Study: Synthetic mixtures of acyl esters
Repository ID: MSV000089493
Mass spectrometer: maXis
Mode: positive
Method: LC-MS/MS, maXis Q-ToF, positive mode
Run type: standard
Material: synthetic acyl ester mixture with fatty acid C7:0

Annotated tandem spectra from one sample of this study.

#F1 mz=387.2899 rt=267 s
369.2782:999[C25H37O2+ (loss of H2O)] 159.1167:582[C12H15+] 227.1426:433[C16H19O+ (loss of C9H20O2)] 213.1646:410[C16H21+ (loss of C9H18O3)] 199.1485:382[C15H19+ (loss of C10H20O3)] 145.1007:373[C11H13+] 370.2824:330 239.1797:281[C18H23+ (loss of C7H16O3)] 254.2037:262[C19H26+•] 209.1326:248[C16H17+ (loss of C9H22O3)] 185.1326:243[C14H17+] 337.2531:235[C24H33O+ (loss of CH6O2)] 147.1164:214[C11H15+] 211.1481:213[C16H19+ (loss of C9H20O3)] 157.1024:210 227.1784:201 259.1692:201[C17H23O2+ (loss of C8H16O)] 161.1311:172 319.2436:170[C24H31+ (loss of CH8O3)] 173.1312:154 163.1488:145[C12H19+] 223.0861:129
What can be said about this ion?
Cholic Acid, Methyl Ester, COC(=O)CCC(C)C1CCC2C3C(O)CC4CC(O)CCC4(C)C3CC(O)C12C or a close isomer (C25H42O5, [M+H-2H2O]+).
Possible structures for C25H42O5 [M+H-2H2O]+ (probability): Cholic Acid, Methyl Ester, COC(=O)CCC(C)C1CCC2C3C(O)CC4CC(O)CCC4(C)C3CC(O)C12C 46%; something else 54%

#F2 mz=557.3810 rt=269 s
427.2825:999[C25H40NaO4+ (loss of C7H14O2)] 557.3821:757[C32H54NaO6+ precursor] 428.2859:290 445.2935:68 429.2887:40 446.2955:22
Identity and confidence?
C32H54NaO6+; most likely C32H54O6 as [M+Na]+. No structure assigned.
Possible structures for C32H54O6 [M+Na]+ (probability): CCCCCCC(=O)OC1CCC2(C)C(C1)CC(O)C1C2CC(O)C2(C)C(C(C)CCC(=O)OC)CCC12 (in silico) 11%; CCCCCCOC(=O)CCCC(C)(C)c1cc(O)c(C(C)(C)CCCOC(=O)CCCCCC)cc1O 3%; something else 86%

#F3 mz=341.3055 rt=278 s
147.1169:999[C11H15+ (loss of C10H26O3)] 161.1326:991[C12H17+ (loss of C9H24O3)] 245.2268:979[C18H29+ (loss of C3H12O3)] 263.2366:572[C18H31O+ (loss of C3H10O2)] 175.1484:522[C13H19+ (loss of C8H22O3)] 149.1324:504[C11H17+ (loss of C10H24O3)] 151.1118:410[C10H15O+ (loss of C11H26O2)] 163.1481:405[C12H19+ (loss of C9H22O3)] 189.1644:315 165.1275:312[C11H17O+ (loss of C10H24O2)] 179.1436:245[C12H19O+ (loss of C9H22O2)] 193.1592:172 151.1486:170[C11H19+ (loss of C10H22O3)] 246.2299:169 165.1632:168[C12H21+ (loss of C9H20O3)] 179.1791:157[C13H23+ (loss of C8H18O3)] 219.2104:137 203.1798:133 221.2267:130[C16H29+ (loss of C5H12O3)] 177.1627:125 167.1433:119[C11H19O+ (loss of C10H22O2)] 148.1204:117
Identity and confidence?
C21H41O3+; most likely C21H40O3 as [M+H]+. No structure assigned.
Possible structures for C21H40O3 [M+H]+ (probability): 12-propan-2-yloxyoctadec-9-enoic acid, CCCCCCC(CC=CCCCCCCCC(=O)O)OC(C)C 10%; something else 90%

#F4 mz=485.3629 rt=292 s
355.2635:999[C24H35O2+ (loss of C7H14O2)] 356.2668:299 247.1694:120[C16H23O2+] 145.1010:114[C11H13+] 213.1638:103[C16H21+] 245.1537:100[C16H21O2+] 159.1169:96[C12H15+] 199.1475:84[C15H19+] 273.1852:84[C18H25O2+] 254.2030:76 227.1800:74[C17H23+] 185.1322:73[C14H17+] 147.1164:69[C11H15+] 227.1429:58[C16H19O+] 255.2099:57[C19H27+] 337.2529:55[C24H33O+ (loss of C7H16O3)] 261.1848:52[C17H25O2+] 157.1015:49[C12H13+] 211.1485:49[C16H19+] 241.1949:49[C18H25+] 173.1320:47[C13H17+] 259.1691:45[C17H23O2+]
Best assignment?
Best ion formula, uncertain: C31H49O4+.

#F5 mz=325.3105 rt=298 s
149.1327:999[C11H17+ (loss of C10H24O2)] 163.1486:786[C12H19+ (loss of C9H22O2)] 247.2417:637[C18H31+ (loss of C3H10O2)] 177.1633:558[C13H21+ (loss of C8H20O2)] 153.1281:441[C10H17O+ (loss of C11H24O)] 191.1788:407 167.1437:362[C11H19O+ (loss of C10H22O)] 265.2539:331[C18H33O+ (loss of C3H8O)] 195.1739:222[C13H23O+ (loss of C8H18O)] 181.1593:217[C12H21O+ (loss of C9H20O)] 150.1368:193 205.1950:148 248.2453:146 165.1622:136 151.1478:114[C11H19+ (loss of C10H22O2)] 266.2547:109 171.1397:80 209.1926:71 164.1507:68 192.1863:63 178.1653:54 168.1494:52
Best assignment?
C21H41O2+; most likely C21H40O2 as [M+H]+. No structure assigned.

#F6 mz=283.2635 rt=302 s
149.1320:999[C11H17+ (loss of C7H18O2)] 163.1482:698 153.1266:390 247.2423:352[C18H31+ (loss of 2 H2O)] 177.1633:349 167.1434:312[C11H19O+ (loss of C7H16O)] 191.1805:225 205.1956:181[C15H25+ (loss of C3H10O2)] 151.1499:152 209.1925:132 265.2535:106[C18H33O+ (loss of H2O)] 225.1046:97 150.1353:96 195.1736:89 181.1600:78 164.1471:76 192.1839:76 155.1440:67[C10H19O+ (loss of C8H16O)] 168.1497:54 159.1145:51
Annotation?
C18H35O2+; most likely C18H34O2 as [M+H]+. No structure assigned.

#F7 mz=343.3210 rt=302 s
149.1325:999[C11H17+ (loss of C10H26O3)] 247.2425:967[C18H31+ (loss of C3H12O3)] 163.1479:694[C12H19+ (loss of C9H24O3)] 265.2536:551[C18H33O+ (loss of C3H10O2)] 177.1639:452[C13H21+ (loss of C8H22O3)] 153.1275:431[C10H17O+ (loss of C11H26O2)] 191.1800:370 167.1428:308[C11H19O+ (loss of C10H24O2)] 181.1591:197[C12H21O+ (loss of C9H22O2)] 195.1749:194 248.2457:175 205.1961:161 209.1908:153 150.1356:113 151.1479:112[C11H19+ (loss of C10H24O3)] 266.2553:106 223.2044:82 165.1641:82[C12H21+ (loss of C9H22O3)] 164.1512:72 178.1682:70 157.1232:69[C9H17O2+ (loss of C12H26O)] 192.1823:62
Identity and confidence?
C21H43O3+; most likely C21H42O3 as [M+H]+. No structure assigned.

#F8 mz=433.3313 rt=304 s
355.2641:999[C24H35O2+ (loss of C3H10O2)] 397.3111:858[C27H41O2+ (loss of 2 H2O)] 245.1543:613[C16H21O2+ (loss of C11H24O2)] 213.1643:385[C16H21+] 337.2529:384[C24H33O+ (loss of C3H12O3)] 159.1165:321[C12H15+] 145.1008:276[C11H13+] 398.3128:260 356.2670:258 227.1429:249[C16H19O+] 147.1167:245[C11H15+] 185.1328:235[C14H17+] 199.1481:234[C15H19+] 211.1485:225[C16H19+] 319.2408:223 227.1795:216[C17H23+] 307.1882:177 161.1325:175[C12H17+] 241.1952:133[C18H25+ (loss of C9H20O4)] 246.1583:123 209.1335:123[C16H17+] 247.1689:121[C16H23O2+ (loss of C11H22O2)]
Annotation?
Composition C27H45O4+; not identified further.
Possible structures for C27H46O5 [M+H-H2O]+ (probability): CC(C)OC(=O)CCC(C)C1CCC2C3C(O)CC4CC(O)CCC4(C)C3CC(O)C12C 39%; CCCOC(=O)CCC(C)C1CCC2C3C(O)CC4CC(O)CCC4(C)C3CC(O)C12C 12%; CC(C)OC1CC2CC(O)CCC2(C)C2CC(O)C3(C)C(C(C)CCC(=O)O)CCC3C12 4%; CC(C)OC1CCC2(C)C(C1)CC(O)C1C2CC(O)C2(C)C(C(C)CCC(=O)O)CCC12 4%; something else 41%

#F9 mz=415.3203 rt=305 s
355.2640:999[C24H35O2+ (loss of C3H8O)] 245.1536:979[C16H21O2+ (loss of C11H22O)] 397.3105:828[C27H41O2+ (loss of H2O)] 213.1635:545[C16H21+] 159.1170:539[C12H15+] 145.1009:538[C11H13+] 227.1432:454[C16H19O+ (loss of C11H24O2)] 337.2525:437[C24H33O+ (loss of C3H10O2)] 199.1485:402[C15H19+] 185.1324:370[C14H17+] 209.1327:330[C16H17+] 356.2662:304 161.1322:276[C12H17+] 319.2425:276[C24H31+ (loss of C3H12O3)] 398.3136:272 147.1167:252[C11H15+] 227.1793:230[C17H23+ (loss of C10H20O3)] 254.2036:197[C19H26+•] 273.1843:182[C18H25O2+ (loss of C9H18O)] 239.1793:175[C18H23+ (loss of C9H20O3)] 183.1160:168 157.1014:168[C12H13+]
Identity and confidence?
Composition C27H43O3+; not identified further.

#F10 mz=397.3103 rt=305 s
355.2640:999[C24H35O2+ (loss of C3H6)] 397.3112:530[C27H41O2+ precursor] 213.1640:512[C16H21+ (loss of C11H20O2)] 159.1172:504[C12H15+] 145.1006:436[C11H13+] 147.1164:405[C11H15+] 185.1322:350[C14H17+] 199.1483:345[C15H19+ (loss of C12H22O2)] 245.1545:344[C16H21O2+ (loss of C11H20)] 211.1483:343[C16H19+ (loss of C11H22O2)] 157.1017:310[C12H13+] 227.1799:280[C17H23+ (loss of C10H18O2)] 356.2671:273 161.1321:255[C12H17+] 337.2539:220[C24H33O+ (loss of C3H8O)] 173.1319:219[C13H17+] 171.1167:212[C13H15+] 261.1854:201[C17H25O2+ (loss of C10H16)] 227.1442:192[C16H19O+ (loss of C11H22O)] 229.1593:186[C16H21O+ (loss of C11H20O)] 183.1161:186[C14H15+] 201.1635:169[C15H21+ (loss of C12H20O2)]
Annotation?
Best ion formula, uncertain: C27H41O2+. May be an in-source fragment of F8.

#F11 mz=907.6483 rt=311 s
465.3196:999 509.3459:631 466.3221:246 510.3466:151 463.3399:54[C26H48NaO5+] 467.3267:44 323.2199:36 335.2190:26 511.3532:23
Best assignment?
C50H92NaO12+; most likely C25H46O6 as [2M+Na]+. No structure assigned. This ion alone may not settle the call.

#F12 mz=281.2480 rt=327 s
147.1166:999[C11H15+ (loss of C7H18O2)] 161.1323:868 149.1317:480[C11H17+ (loss of C7H16O2)] 245.2276:390[C18H29+ (loss of 2 H2O)] 175.1474:352 189.1641:223 163.1486:216[C12H19+ (loss of C6H14O2)] 151.1112:177[C10H15O+ (loss of C8H18O)] 165.1274:174[C11H17O+ (loss of C7H16O)] 219.2119:171[C16H27+ (loss of C2H6O2)] 263.2380:155[C18H31O+ (loss of H2O)] 151.1493:147[C11H19+ (loss of C7H14O2)] 179.1436:136[C12H19O+ (loss of C6H14O)] 221.2257:114[C16H29+ (loss of C2H4O2)] 177.1635:105[C13H21+ (loss of C5H12O2)] 162.1357:90 153.1266:88[C10H17O+ (loss of C8H16O)] 181.1580:88[C12H21O+ (loss of C6H12O)] 167.1430:81[C11H19O+ (loss of C7H14O)] 246.2316:79 165.1631:79[C12H21+ (loss of C6H12O2)] 176.1515:63
Best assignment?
C18H33O2+; most likely C18H32O2 as [M+H]+. No structure assigned.

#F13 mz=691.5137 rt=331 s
355.2646:999[C24H35O2+] 525.3941:445 337.2525:280[C24H33O+] 356.2664:254 526.4008:196[C34H54O4+•] 153.1272:128[C10H17O+] 319.2416:120[C24H31+] 245.1557:98 689.4261:74 338.2553:67 213.1638:58[C16H21+] 357.2743:51 227.1443:48[C16H19O+] 159.1185:43 247.1693:39 171.1376:37 527.4001:35 689.5656:32 145.1034:32 320.2459:31 309.2576:31 229.1601:29
Identity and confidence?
Composition C41H71O8+; not identified further.

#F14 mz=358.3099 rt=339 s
358.3113:999[C24H40NO+ precursor] 153.1273:230[C10H17O+] 149.1323:89[C11H17+] 161.1320:72[C12H17+ (loss of C12H23NO)] 171.1380:67 147.1158:59 163.1483:47[C12H19+ (loss of C12H21NO)] 175.1486:41[C13H19+ (loss of C11H21NO)] 323.2746:38[C24H35+ (loss of H2O + NH3)] 154.1285:34 189.1634:30[C14H21+ (loss of C10H19NO)] 341.2862:29 159.1170:27[C12H15+ (loss of C12H25NO)] 245.2274:26[C18H29+ (loss of C6H11NO)] 203.1785:23 173.1326:22[C13H17+ (loss of C11H23NO)] 229.1953:19[C17H25+ (loss of C7H15NO)] 227.1787:19[C17H23+ (loss of C7H17NO)] 177.1276:17[C12H17O+ (loss of C12H23N)] 145.1023:17[C11H13+] 340.3012:16[C24H38N+ (loss of H2O)] 215.1797:16[C16H23+ (loss of C8H17NO)]
Annotation?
Composition C24H40NO+; not identified further.

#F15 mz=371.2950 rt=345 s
147.1171:999[C11H15+] 161.1326:908[C12H17+] 371.2946:871[C25H39O2+ precursor] 215.1791:797[C16H23+ (loss of C9H16O2)] 369.2785:750 159.1164:722[C12H15+] 201.1637:532[C15H21+ (loss of C10H18O2)] 145.1018:493[C11H13+] 213.1629:473 175.1479:430[C13H19+ (loss of C12H20O2)] 203.1784:416 187.1479:414[C14H19+ (loss of C11H20O2)] 163.1484:360[C12H19+] 177.1271:356[C12H17O+ (loss of C13H22O)] 189.1651:343 149.1322:332[C11H17+] 227.1793:320[C17H23+ (loss of C8H16O2)] 199.1481:299[C15H19+ (loss of C10H20O2)] 211.1471:293 151.1122:278[C10H15O+] 289.2140:274 185.1313:257
Annotation?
Composition C25H39O2+; not identified further.

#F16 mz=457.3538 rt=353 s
153.1275:999[C10H17O+] 149.1329:667[C11H17+] 167.1440:416[C11H19O+] 157.1208:254 171.1366:246 223.2053:236[C15H27O+] 237.2219:231[C16H29O+] 185.1527:212 205.1962:196[C15H25+] 219.2121:162 163.1469:157 233.2272:139[C17H29+] 455.3155:121 251.2393:114 241.2179:87 238.2282:81 209.0802:71[C11H13O4+] 454.3578:65 213.1860:64[C13H25O2+] 197.0793:60 181.1599:59 209.1961:59
What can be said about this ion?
C26H49O6+; most likely C26H48O6 as [M+H]+. No structure assigned. Likely class: Fatty Acyls.

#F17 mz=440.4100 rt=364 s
328.3214:999[C20H42NO2+ (loss of C7H12O)] 310.3108:833[C20H40NO+ (loss of C7H14O2)] 329.3257:228 311.3141:171 149.1329:155[C11H17+] 282.2790:136[C18H36NO+ (loss of C9H18O2)] 237.2228:109 163.1509:102 219.2125:92 269.2509:89 254.2453:87 175.0713:83 440.4139:82[C27H54NO3+ precursor] 171.1375:76[C10H19O2+] 157.1240:73 170.1507:70 251.2359:66 233.2274:63[C17H29+] 314.3088:62 295.1509:60 153.1267:60[C10H17O+] 177.1653:51
What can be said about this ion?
C27H54NO3+; most likely C27H53NO3 as [M+H]+. No structure assigned.
Possible structures for C27H53NO3 [M+H]+ (probability): 20-(heptanoylamino)icosanoic acid, CCCCCCC(=O)NCCCCCCCCCCCCCCCCCCCC(=O)O 39%; something else 61%

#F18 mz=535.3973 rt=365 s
535.3978:999[C30H56NaO6+ precursor] 393.2983:548[C22H42NaO4+ (loss of C8H14O2)] 394.3014:142 395.3046:21 533.3877:13 532.3925:12
Which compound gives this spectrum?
C30H56NaO6+; most likely C30H56O6 as [M+Na]+. No structure assigned. Likely class: Fatty Acyls. This ion alone may not settle the call.

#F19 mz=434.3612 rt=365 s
434.3606:999[C25H49NNaO3+ precursor] 282.2800:166[C18H36NO+ (loss of C7H13NaO2)] 304.2613:117[C18H35NNaO+ (loss of C7H14O2)] 305.2646:32 283.2816:17
Identity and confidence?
C25H49NNaO3+; most likely C25H49NO3 as [M+Na]+. No structure assigned. Likely class: Fatty Acyls. This ion alone may not settle the call.

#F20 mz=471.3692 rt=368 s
153.1270:999[C10H17O+] 149.1322:451[C11H17+] 167.1427:387[C11H19O+] 163.1490:190[C12H19+] 185.1527:175 181.1584:167[C12H21O+] 237.2208:165[C16H29O+] 171.1390:149[C10H19O2+] 219.2086:109 199.1694:102[C12H23O2+] 150.1357:97 255.2337:84 154.1310:72 168.1462:68 209.0782:55 157.1238:51 164.1547:46 158.1231:45 233.2264:43[C17H29+] 220.2139:39 238.2320:29 251.2337:29
Identity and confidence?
Composition C27H51O6+; not identified further. Likely class: Fatty Acyls.
